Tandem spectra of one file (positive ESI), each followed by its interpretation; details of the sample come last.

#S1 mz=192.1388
192.139:100[precursor] 119.049:24[C8H7O+ (piece *C(=O)c1cccc(C)c1)] 100.077:3[C5H10NO+ (piece *C(=O)N(CC)CC)] 120.053:2 167.978:2 91.054:1[C7H7+ (piece *c1cccc(C)c1)]
Interpretation: DEET, CCN(CC)C(=O)c1cccc(C)c1; C12H17NO, [M+H]+. No standard was run. Estimated probability 0.91. RT 263 s.
Possible structures for C12H17NO [M+H]+ (probability): DEET, CCN(CC)C(=O)c1cccc(C)c1, p=0.91; not listed, p=0.09

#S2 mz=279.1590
149.024:100[C8H5O3+] 205.085:22[C12H13O3+ loss of C4H10O] 167.030:20 149.045:15 223.097:15[C12H15O4+ loss of C4H8] 150.031:14 123.090:13 219.172:13 223.068:12 236.961:12 277.185:11 107.079:10 224.091:10 244.050:9 239.121:9 234.066:8 192.915:7 175.030:7
Interpretation: Likely formula C16H22O4 ([M+H]+, ion C16H23O4+). Class: Benzene and substituted derivatives. Estimated probability 0.91. RT 387 s.
Possible structures for C16H22O4 [M+H]+ (probability): Dibutyl phthalate, CCCCOC(=O)c1ccccc1C(=O)OCCCC, p=0.17; Diisobutyl phthalate, CC(C)COC(=O)c1ccccc1C(=O)OCC(C)C, p=0.03; Dibutyl terephthalate, CCCCOC(=O)c1ccc(C(=O)OCCCC)cc1, p=0.03; not listed, p=0.77

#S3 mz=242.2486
85.103:100[C6H13+] 99.118:66[C7H15+] 127.150:45[C9H19+] 83.085:34[C6H11+] 128.164:25 114.141:23 125.030:22 141.164:22[C10H21+] 142.165:20 226.185:20 219.195:19 183.180:18 242.246:15 183.218:14 129.048:11 113.133:10[C8H17+] 184.212:7
Interpretation: Composition C15H32NO+; not identified further. Estimated probability 0.91. RT 415 s.

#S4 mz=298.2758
257.249:100[C16H33O2+ loss of C2H3N] 239.238:26[C16H31O+ loss of C2H5NO] 275.259:19 258.252:15 95.086:11[C7H11+] 240.242:9 103.075:9[C5H11O2+] 123.118:6[C9H15+] 276.264:6 137.132:5[C10H17+] 259.262:4 85.103:4 145.119:3 101.059:3
Interpretation: Composition C18H36NO2+; not identified further. Estimated probability 0.95. RT 470 s.

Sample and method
Species: Pan troglodytes
Mass spectrometer: maXis
Preparation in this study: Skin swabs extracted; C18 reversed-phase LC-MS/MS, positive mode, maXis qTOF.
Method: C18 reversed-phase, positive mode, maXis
Material: skin swab
Title: Skin of the Hadza - C18-LC-MS/MS Positive Polarity
